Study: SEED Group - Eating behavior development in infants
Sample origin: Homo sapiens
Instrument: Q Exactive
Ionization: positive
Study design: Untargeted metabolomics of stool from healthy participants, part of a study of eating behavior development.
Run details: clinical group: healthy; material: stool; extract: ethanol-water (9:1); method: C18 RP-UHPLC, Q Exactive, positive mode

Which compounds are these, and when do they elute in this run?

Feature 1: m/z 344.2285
87.0441	4
89.0597	100	C4H9O2+ from *CCOCCO
133.0859	65
177.1123	13
198.0435	3
216.0543	15
232.9282	5
315.9781	8
327.2010	23	C14H31O8+ (loss of NH3)
333.9894	3
Annotation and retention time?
heptaethylene glycol, OCCOCCOCCOCCOCCOCCOCCO; C14H30O8, [M+NH4]+. No standard was run. Likely class: Organooxygen compounds. Retention 0.53 min.
Possible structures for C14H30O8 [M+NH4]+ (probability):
- heptaethylene glycol, OCCOCCOCCOCCOCCOCCOCCO (0.94)
- other (0.06)

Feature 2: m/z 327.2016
70.0653	5
88.0757	9
88.1121	14
89.0597	100	C4H9O2+ from *CCOCCO
116.0706	5
133.0859	50
177.1123	11
237.0628	4
239.1491	7	C10H23O6+ from *OCCOCCOCCOCCOCCO
281.0882	16
Annotation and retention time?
heptaethylene glycol, OCCOCCOCCOCCOCCOCCOCCO; C14H30O8, [M+H]+. No standard was run. Likely class: Organooxygen compounds. Retention 0.67 min.
Possible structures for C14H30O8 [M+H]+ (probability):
- heptaethylene glycol, OCCOCCOCCOCCOCCOCCOCCO (0.91)
- other (0.09)

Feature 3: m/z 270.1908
59.0496	81	C3H7O+
84.9598	13
89.0597	79	C4H9O2+ (loss of C7H19NO4)
103.0754	100	C5H11O2+ from *CCOCCOC
133.0859	46
147.1014	25	C7H15O3+ from *CCOCCOCCOC
190.9157	9
201.0066	10
219.0178	15
253.1645	52	C11H25O6+ (loss of NH3)
Identity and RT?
2,5,8,11,14-Pentaoxahexadecan-16-ol, COCCOCCOCCOCCOCCO; C11H24O6, [M+NH4]+. No standard was run. Likely class: Organooxygen compounds. Retention 1.86 min.
Possible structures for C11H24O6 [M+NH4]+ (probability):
- 2,5,8,11,14-Pentaoxahexadecan-16-ol, COCCOCCOCCOCCOCCO (0.91)
- other (0.09)

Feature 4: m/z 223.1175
59.0495	33	C3H7O+ (loss of C6H12O5)
73.0286	7	C3H5O2+ (loss of C6H14O4)
87.0441	9	C4H7O2+ (loss of C5H12O4)
89.0597	11	C4H9O2+ (loss of C5H10O4)
117.0546	100	C5H9O3+ (loss of C4H10O3)
155.9747	10
176.9805	20
195.1493	6
199.9966	19
201.0070	10
Identity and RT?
Likely formula C9H18O6 ([M+H]+, ion C9H19O6+). Retention 0.93 min.
Possible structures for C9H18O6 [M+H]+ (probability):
- methyl 2-[2-[2-(2-hydroxyethoxy)ethoxy]ethoxy]acetate, COC(=O)COCCOCCOCCO (0.08)
- 2-[2-(2-hydroxyethoxy)ethoxy]ethyl 2-methoxyacetate, COCC(=O)OCCOCCOCCO (0.06)
- other (0.86)

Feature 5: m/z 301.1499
70.0654	62	C4H8N+
89.0597	46	C4H9O2+
116.0705	51	C5H10NO2+ (loss of C7H11N3O3)
133.0859	20
150.0664	20	C7H8N3O+ (loss of C5H13NO4)
186.0873	47	C7H12N3O3+ (loss of C5H9NO2)
238.1187	17	C11H16N3O3+ (loss of CH5NO2)
256.1287	19	C11H18N3O4+ (loss of CH3NO)
283.1746	14
301.1501	100	C12H21N4O5+ (precursor)
What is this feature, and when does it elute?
Likely formula C12H20N4O5 ([M+H]+, ion C12H21N4O5+). Likely class: Carboxylic acids and derivatives. Retention 0.37 min.

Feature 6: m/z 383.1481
81.0336	31	C5H5O+
104.0528	75	C4H10NS+
168.0654	40	C8H10NO3+
182.0635	39	C9H12NOS+
212.0739	33
216.0867	27	C9H14NO5+ (loss of C5H13NO3S)
221.0954	28	C8H17N2O3S+ (loss of C6H10O5)
299.1048	100	C13H19N2O4S+ (loss of CH8O4)
329.1161	33	C14H21N2O5S+ (loss of 3 H2O)
347.1271	62	C14H23N2O6S+ (loss of 2 H2O)
Identity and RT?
Likely formula C14H26N2O8S ([M+H]+, ion C14H27N2O8S+). Likely class: Carboxylic acids and derivatives. Retention 0.37 min.
Possible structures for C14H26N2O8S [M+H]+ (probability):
- CSCCC(NCC(=O)C(O)C(O)C(O)CO)C(=O)NC(C)C(=O)O (in silico) (0.09)
- CSCCC(NC(=O)C(C)NCC(=O)C(O)C(O)C(O)CO)C(=O)O (in silico) (0.03)
- other (0.88)

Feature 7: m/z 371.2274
73.0287	6	C3H5O2+
87.0442	6	C4H7O2+
89.0597	100	C4H9O2+ from *CCOCCO
95.0851	2
103.0389	3
133.0859	55
148.1196	1
177.1123	11
327.2008	5	C14H31O8+ (loss of C2H4O)
352.8718	4
Annotation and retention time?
Octaethylene glycol, OCCOCCOCCOCCOCCOCCOCCOCCO; C16H34O9, [M+H]+. No standard was run. Likely class: Organooxygen compounds. Retention 1.69 min.
Possible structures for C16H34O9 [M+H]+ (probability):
- Octaethylene glycol, OCCOCCOCCOCCOCCOCCOCCOCCO (0.91)
- other (0.09)

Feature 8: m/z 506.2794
89.0597	100	C4H9O2+
125.1573	2
133.0859	69
138.0452	3
149.0531	2
177.1120	16
222.9457	2
232.9278	2
327.2007	57	C14H31O8+ (loss of C6H13NO5)
342.8817	4
Identity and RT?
Likely formula C20H40O13 ([M+NH4]+, ion C20H44NO13+). Likely class: Organooxygen compounds. Retention 1.54 min.
Possible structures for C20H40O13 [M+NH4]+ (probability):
- OCCOCCOCCOCCOCCOCCOCCOC1OC(CO)C(O)C(O)C1O (in silico) (0.20)
- other (0.80)

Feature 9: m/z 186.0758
55.9348	12
84.0444	39	C4H6NO+ (loss of C4H6O3)
84.9597	44
98.0600	15	C5H8NO+ (loss of C3H4O3)
124.0392	14	C6H6NO2+ (loss of C2H6O2)
126.0548	100	C6H8NO2+ (loss of C2H4O2)
140.1432	10
144.0654	29	C6H10NO3+ (loss of C2H2O)
163.9402	11
186.0759	12	C8H12NO4+ (precursor)
What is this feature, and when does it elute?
The ion is C8H12NO4+. Retention 0.82 min.
Possible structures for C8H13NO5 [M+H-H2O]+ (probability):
- CC(=O)NC1C2OCC(O2)C(O)C1O (0.17)
- other (0.83)

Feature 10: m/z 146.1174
60.0812	44	C3H10N+ (loss of C4H6O2)
72.0446	2
84.0808	4	C5H10N+ (loss of C2H6O2)
86.0601	5	C4H8NO+ (loss of C3H8O)
86.0964	10	C5H12N+ (loss of C2H4O2)
87.0440	88	C4H7O2+ (loss of C3H9N)
88.0473	2
128.1069	7	C7H14NO+ (loss of H2O)
130.0862	1
146.1175	100	C7H16NO2+ (precursor)
Which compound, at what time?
The ion is C7H16NO2+. Retention 0.28 min.

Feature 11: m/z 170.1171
84.9597	7
88.9526	14
96.0807	30	C6H10N+ (loss of C3H6O2)
109.1011	9	C8H13+ (loss of CH3NO2)
111.0804	6	C7H11O+ (loss of C2H5NO)
124.0757	10	C7H10NO+ (loss of C2H6O)
124.1120	9	C8H14N+ (loss of CH2O2)
125.0960	6	C8H13O+ (loss of CH3NO)
152.1070	84	C9H14NO+ (loss of H2O)
170.1175	100	C9H16NO2+ (precursor)
Identity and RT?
Likely formula C9H15NO2 ([M+H]+, ion C9H16NO2+). Retention 2.06 min.

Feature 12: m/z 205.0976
84.9597	6
118.0650	10	C8H8N+ (loss of C3H5NO2)
126.0547	7
132.0805	4	C9H10N+ (loss of C2H3NO2)
144.0806	12	C10H10N+ (loss of CH3NO2)
146.0599	80	C9H8NO+ (loss of C2H5NO)
159.0916	8	C10H11N2+ (loss of CH2O2)
188.0705	100	C11H10NO2+ (loss of NH3)
189.0737	5
201.0065	8
Which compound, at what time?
C11H12N2O2, [M+H]+: Tryptophan or an isomer (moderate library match). NC(Cc1c[nH]c2ccccc12)C(=O)O The isomer O=C(O)CNCc1c[nH]c2ccccc12 fits about as well. Class: Organoheterocyclic compounds > Indoles and derivatives. Retention 0.89 min.

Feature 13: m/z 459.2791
55.0598	2
67.0655	2
73.0285	6	C3H5O2+
81.9096	2
87.0439	5	C4H7O2+
89.0597	100	C4H9O2+ from *CCOCCO
133.0858	60
177.1117	12
182.8296	3
232.9274	3
Which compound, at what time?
decaethylene glycol, OCCOCCOCCOCCOCCOCCOCCOCCOCCOCCO; C20H42O11, [M+H]+. No standard was run. Likely class: Organooxygen compounds. Retention 1.56 min.
Possible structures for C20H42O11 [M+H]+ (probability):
- decaethylene glycol, OCCOCCOCCOCCOCCOCCOCCOCCOCCOCCO (0.92)
- other (0.08)

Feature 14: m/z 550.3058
87.0441	3
89.0597	100	C4H9O2+
133.0858	63
177.1121	19
221.1387	2
283.1743	4
327.2005	2
371.2275	32	C16H35O9+ (loss of C6H13NO5)
372.2302	3
447.3484	2
Which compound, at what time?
Likely formula C22H44O14 ([M+NH4]+, ion C22H48NO14+). Likely class: Organooxygen compounds. Retention 2.20 min.
Possible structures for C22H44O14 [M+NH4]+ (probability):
- OCCOCCOCCOCCOCCOCCOCCOCCOC1OC(CO)C(O)C(O)C1O (in silico) (0.20)
- other (0.80)

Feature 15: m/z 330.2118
57.0340	10	C3H5O+
87.0440	25	C4H7O2+
89.0597	100	C4H9O2+
101.0597	10	C5H9O2+
116.0707	17
119.0702	10	C5H11O3+
133.0858	60
177.1122	12
239.0261	9
313.1853	35	C13H29O8+ (loss of NH3)
Identity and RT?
Likely formula C13H28O8 ([M+NH4]+, ion C13H32NO8+). Retention 0.90 min.
Possible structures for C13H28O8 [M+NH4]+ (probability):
- OCCOCCOCCOCCOCCOCC(O)CO (0.37)
- other (0.63)

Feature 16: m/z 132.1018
56.9652	6
69.0701	7	C5H9+ (loss of CH5NO2)
72.9373	15
84.9597	4
86.0965	100	C5H12N+ (loss of CH2O2)
87.0997	4
90.9476	6
110.0122	4
113.9636	10
122.0191	6
Annotation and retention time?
Likely formula C6H13NO2 ([M+H]+, ion C6H14NO2+). Likely class: Carboxylic acids and derivatives. Retention 0.65 min.
Possible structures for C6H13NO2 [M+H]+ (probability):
- Leucine, CC(C)CC(N)C(=O)O (0.25)
- Isoleucine, CCC(C)C(N)C(=O)O (0.12)
- Norleucine, CCCCC(N)C(=O)O (0.05)
- other (0.58)

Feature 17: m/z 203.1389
62.0604	23	C2H8NO+ (loss of C7H11NO2)
84.0808	27	C5H10N+ (loss of C4H9NO3)
86.0964	100	C5H12N+ (loss of C4H7NO3)
100.0392	19	C4H6NO2+ (loss of C5H13NO)
100.0756	39	C5H10NO+ (loss of C4H9NO2)
102.0913	63	C5H12NO+ (loss of C4H7NO2)
103.1228	16	C5H15N2+ (loss of C4H4O3)
168.1019	29	C9H14NO2+ (loss of H2O + NH3)
185.1282	17	C9H17N2O2+ (loss of H2O)
203.1388	50	C9H19N2O3+ (precursor)
Annotation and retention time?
The ion is C9H19N2O3+. Retention 0.36 min.

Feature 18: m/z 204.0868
56.9652	12
60.0447	20	C2H6NO+ (loss of C6H8O4)
84.0444	54	C4H6NO+ (loss of C4H8O4)
84.9597	43
126.0549	100	C6H8NO2+ (loss of C2H6O3)
138.0544	16	C7H8NO2+ (loss of CH6O3)
144.0655	16	C6H10NO3+ (loss of C2H4O2)
146.0600	42
185.1369	16
188.0704	52
Identity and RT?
The ion is C8H14NO5+. Retention 1.11 min.

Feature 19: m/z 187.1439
72.0446	8	C3H6NO+ (loss of C6H13NO)
84.9597	3
86.0964	67	C5H12N+ (loss of C4H7NO2)
126.0548	3
128.1069	85	C7H14NO+ from *CCCCCNC(C)=O
129.1103	4
145.1334	100	C7H17N2O+ (loss of C2H2O)
146.1370	4
169.1333	3	C9H17N2O+ (loss of H2O)
187.1438	21	C9H19N2O2+ (precursor)
Which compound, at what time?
[M+H]+ of N-(5-acetamidopentyl)acetamide (C9H18N2O2); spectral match. CC(=O)NCCCCCNC(C)=O Isomers are not excluded. Compound class: Organic acids and derivatives / Carboxylic acids and derivatives. Retention 0.57 min.

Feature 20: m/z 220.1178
72.0446	8	C3H6NO+ (loss of C6H12O4)
85.0648	8	C5H9O+ (loss of C4H9NO4)
90.0549	100	C3H8NO2+ (loss of C6H10O3)
98.0236	9	C4H4NO2+ (loss of C5H14O3)
103.0752	7	C5H11O2+ from *C(O)C(C)(C)CO
116.0341	15	C4H6NO3+ from *C(=O)NCCC(=O)O
124.0756	13	C7H10NO+ (loss of C2H8O4)
184.0967	23	C9H14NO3+ (loss of 2 H2O)
202.1072	30	C9H16NO4+ (loss of H2O)
220.1175	29	C9H18NO5+ (precursor)
Which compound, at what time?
Level 2: pantothenic acid | C9H17NO5 | [M+H]+ | CC(C)(CO)C(O)C(=O)NCCC(=O)O. (Organic oxygen compounds / Organooxygen compounds). Retention 0.48 min.

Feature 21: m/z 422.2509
82.0652	27	C5H8N+
84.0809	72	C5H10N+
195.1493	49	C11H19N2O+
225.1240	21	C11H17N2O3+ (loss of C7H19NO5)
227.2000	58	C14H27O2+ (loss of C4H9N3O6)
228.2037	25
241.1544	100	C12H21N2O3+ (loss of C6H15NO5)
338.2066	93	C17H28N3O4+ (loss of CH8O4)
368.2171	21	C18H30N3O5+ (loss of 3 H2O)
386.2290	34	C18H32N3O6+ (loss of 2 H2O)
Which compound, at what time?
Likely formula C18H35N3O8 ([M+H]+, ion C18H36N3O8+). Likely class: Carboxylic acids and derivatives. Retention 0.97 min.

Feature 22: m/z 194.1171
58.0655	14	C3H8N+ (loss of C8H8O2)
84.9598	6
89.0597	47
98.0600	28	C5H8NO+ (loss of C6H8O)
133.0858	10
135.0439	46	C8H7O2+ (loss of C3H9N)
149.0124	6
152.0705	11	C8H10NO2+ (loss of C3H6)
191.9410	10
194.1173	100	C11H16NO2+ (precursor)
Annotation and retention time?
The ion is C11H16NO2+. Possibly formed in the source. Retention 1.48 min.

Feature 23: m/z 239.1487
59.0495	4	C3H7O+ (loss of C7H16O5)
84.9597	10
89.0597	100	C4H9O2+ (loss of C6H14O4)
117.0546	19	C5H9O3+ (loss of C5H14O3)
133.0859	35
216.9500	4
222.1106	6
223.1174	4	C9H19O6+ (loss of CH4)
234.9609	5
239.1486	6	C10H23O6+ (precursor)
Which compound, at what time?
The ion is C10H23O6+. Likely class: Organooxygen compounds. Retention 1.02 min.

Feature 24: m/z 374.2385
57.0340	7	C3H5O+
87.0441	19	C4H7O2+
89.0598	100	C4H9O2+
101.0596	14	C5H9O2+
103.0392	9	C4H7O3+
119.0704	7	C5H11O3+
133.0860	57
163.0965	6	C7H15O4+
177.1123	12
357.2122	22	C15H33O9+ (loss of NH3)
What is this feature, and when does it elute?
Likely formula C15H32O9 ([M+NH4]+, ion C15H36NO9+). Likely class: Glycerolipids. Retention 1.90 min.
Possible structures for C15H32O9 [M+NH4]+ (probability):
- 1,3-bis[2-[2-(2-hydroxyethoxy)ethoxy]ethoxy]propan-2-ol, OCCOCCOCCOCC(O)COCCOCCOCCO (0.32)
- OCCOCCOCC(COCCOCCO)OCCOCCO (0.07)
- OCCOCCOCCOCCOCCOCCOCC(O)CO (0.04)
- other (0.57)

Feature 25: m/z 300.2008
87.0441	4	C4H7O2+
89.0597	100	C4H9O2+ from *CCOCCO
103.0389	2
107.0701	3
133.0859	53
177.1121	14
195.1228	3
239.1491	3
283.1746	31	C12H27O7+ (loss of NH3)
284.1774	2
Identity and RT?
Hexaethylene glycol, OCCOCCOCCOCCOCCOCCO; C12H26O7, [M+NH4]+. No standard was run. Likely class: Organooxygen compounds. Retention 1.06 min.
Possible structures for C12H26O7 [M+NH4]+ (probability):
- Hexaethylene glycol, OCCOCCOCCOCCOCCOCCO (0.95)
- other (0.05)

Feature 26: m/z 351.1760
84.0808	62	C5H10N+
126.0912	77	C7H12NO+
128.0705	20	C6H10NO2+
130.0863	15	C6H12NO2+
189.1232	23	C8H17N2O3+ (loss of C6H10O5)
225.1230	19	C11H17N2O3+ (loss of C3H10O5)
267.1335	63	C13H19N2O4+ (loss of CH8O4)
297.1438	10	C14H21N2O5+ (loss of 3 H2O)
315.1543	8	C14H23N2O6+ (loss of 2 H2O)
333.1652	100	C14H25N2O7+ (loss of H2O)
What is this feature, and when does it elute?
Likely formula C14H26N2O8 ([M+H]+, ion C14H27N2O8+). Likely class: Carboxylic acids and derivatives. Retention 0.36 min.

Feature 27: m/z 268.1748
59.0496	16	C3H7O+
87.0441	83	C4H7O2+ (loss of C7H19NO4)
89.0597	100	C4H9O2+ (loss of C7H17NO4)
103.0752	17	C5H11O2+ (loss of C6H15NO4)
131.0702	64	C6H11O3+ (loss of C5H15NO3)
133.0858	33
175.0965	32	C8H15O4+ (loss of C3H11NO2)
177.1122	21
251.1489	14	C11H23O6+ (loss of NH3)
268.1749	12	C11H26NO6+ (precursor)
Annotation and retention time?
Likely formula C11H22O6 ([M+NH4]+, ion C11H26NO6+). Retention 2.02 min.
Possible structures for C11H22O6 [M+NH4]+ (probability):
- COCCOCCOCCOCCOCC=O (0.22)
- methyl 3-[2-[2-(2-methoxyethoxy)ethoxy]ethoxy]propanoate, COCCOCCOCCOCCC(=O)OC (0.14)
- other (0.64)

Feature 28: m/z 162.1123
60.0812	20	C3H10N+ (loss of C4H6O3)
62.9821	1
84.9597	2
85.0284	7	C4H5O2+ (loss of C3H11NO)
85.0648	1
98.0599	1
102.0913	7	C5H12NO+ (loss of C2H4O2)
103.0389	28	C4H7O3+ (loss of C3H9N)
116.1068	1	C6H14NO+ (loss of CH2O2)
162.1124	100	C7H16NO3+ (precursor)
Which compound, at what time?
The ion is C7H16NO3+. Retention 0.31 min.

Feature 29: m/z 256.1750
89.0597	100	C4H9O2+ (loss of C6H17NO4)
90.0629	2
133.0858	61
134.0892	2
151.0964	5
177.1121	8
195.1226	4
232.9280	3
239.1488	52
240.1524	3
What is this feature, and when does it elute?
Tentative: pentaethylene glycol (C10H22O6, [M+NH4]+), OCCOCCOCCOCCOCCO, or a close isomer. Retention 0.59 min.

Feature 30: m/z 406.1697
97.0283	9	C5H5O2+
100.0756	74	C5H10NO+
112.0756	27	C6H10NO+
164.0704	7	C9H10NO2+
196.0967	40	C10H14NO3+
208.0968	100	C11H14NO3+ (loss of C6H14O7)
226.1074	37	C11H16NO4+ (loss of C6H12O6)
244.1177	46	C11H18NO5+ (loss of C6H10O5)
247.0485	11
406.1714	38	C17H28NO10+ (precursor)
What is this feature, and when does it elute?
The ion is C17H28NO10+. Likely class: Organooxygen compounds. Retention 0.46 min.

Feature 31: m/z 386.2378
73.0286	6	C3H5O2+
87.0440	100	C4H7O2+
89.0596	45	C4H9O2+
113.0596	57	C6H9O2+
131.0702	15	C6H11O3+
133.0859	23
157.0855	5	C8H13O3+
175.0964	8	C8H15O4+
232.9281	12
250.9380	6
Annotation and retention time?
Likely formula C16H32O9 ([M+NH4]+, ion C16H36NO9+). Retention 2.24 min.

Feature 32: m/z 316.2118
87.0441	100	C4H7O2+
116.1069	8	C6H14NO+
123.1168	7	C9H15+ (loss of C7H15NO5)
131.0703	7	C6H11O3+ (loss of C10H19NO2)
159.0652	18	C7H11O4+ (loss of C9H19NO)
175.0964	20	C8H15O4+ (loss of C8H15NO)
176.0916	15	C7H14NO4+ (loss of C9H16O)
216.1232	63	C10H18NO4+ (loss of C6H12O)
259.1150	7
316.2115	70	C16H30NO5+ (precursor)
What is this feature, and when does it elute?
Likely formula C16H29NO5 ([M+H]+, ion C16H30NO5+). Retention 1.61 min.
Possible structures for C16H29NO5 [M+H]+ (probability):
- COC(=O)CCC(=O)OCCN1C(C)(C)CC(O)CC1(C)C (0.49)
- C=C(CC(=O)OC)OOCCN1C(C)(C)CC(O)CC1(C)C (0.06)
- COC(=O)CCC(=O)OCCN1C(C)(C)CCC(O)C1(C)C (0.03)
- other (0.42)

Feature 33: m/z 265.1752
84.0808	100	C5H10N+ (loss of C6H15NO5)
86.0964	67	C5H12N+ (loss of C6H13NO5)
103.1229	18	C5H15N2+ (loss of C6H10O5)
122.0712	15
181.1334	21	C10H17N2O+ (loss of CH8O4)
212.1280	59	C11H18NO3+ (loss of 2 H2O + NH3)
218.9833	48
229.1546	32	C11H21N2O3+ (loss of 2 H2O)
247.1647	21	C11H23N2O4+ (loss of H2O)
265.1754	25	C11H25N2O5+ (precursor)
Identity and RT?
Likely formula C11H24N2O5 ([M+H]+, ion C11H25N2O5+). Likely class: Organooxygen compounds. Retention 0.36 min.
Possible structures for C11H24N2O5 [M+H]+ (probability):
- NCCCCCNCC(=O)C(O)C(O)C(O)CO (in silico) (0.11)
- NCCCCCNC(C=O)C(O)C(O)C(O)CO (in silico) (0.03)
- other (0.86)

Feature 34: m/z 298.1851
87.0441	33	C4H7O2+
89.0597	54	C4H9O2+
103.0389	100	C4H7O3+ (loss of C8H21NO4)
121.0859	31	C5H13O3+ (loss of C7H15NO4)
131.0703	32	C6H11O3+ (loss of C6H17NO4)
133.0859	62
207.1228	53	C9H19O5+ (loss of C3H9NO2)
235.1176	53	C10H19O6+ (loss of C2H9NO)
253.1280	85	C10H21O7+ (loss of C2H7N)
276.0748	74
What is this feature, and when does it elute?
Likely formula C12H24O7 ([M+NH4]+, ion C12H28NO7+). Likely class: Carboxylic acids and derivatives. Retention 0.56 min.
Possible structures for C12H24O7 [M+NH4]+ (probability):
- CCOC(=O)COCCOCCOCCOCCO (0.48)
- other (0.52)

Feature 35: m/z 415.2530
73.0284	8
86.0963	4
87.0440	7	C4H7O2+
89.0597	100	C4H9O2+
133.0858	55
177.1120	12
283.1749	8	C12H27O7+ (loss of C6H12O3)
368.8813	10
378.8698	9
396.8805	4
Identity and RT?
Formula C18H38O10, ion [M+H]+. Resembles Nonaethylene glycol (OCCOCCOCCOCCOCCOCCOCCOCCOCCO) but not peak for peak; possibly an isomer. Class: Organic oxygen compounds > Organooxygen compounds. Retention 1.16 min.

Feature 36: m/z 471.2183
81.0336	14	C5H5O+
84.0808	42	C5H10N+
110.0601	18	C6H8NO+
128.0705	87	C6H10NO2+
130.0863	24	C6H12NO2+
147.1127	14	C6H15N2O2+
225.1234	100	C11H17N2O3+
273.1441	15	C12H21N2O5+ (loss of C6H14O7)
435.1965	18	C18H31N2O10+ (loss of 2 H2O)
471.2204	14	C18H35N2O12+ (precursor)
Which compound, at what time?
Level 3: related to the [M+H]+ ion of fructosyl-lysine, NC(CCCCNCC(=O)C(O)C(O)C(O)CO)C(=O)O, with +C6H10O5 (+162.0528 Da). Ion C18H35N2O12+, neutral C18H34N2O12. The link is tentative. Retention 0.35 min.
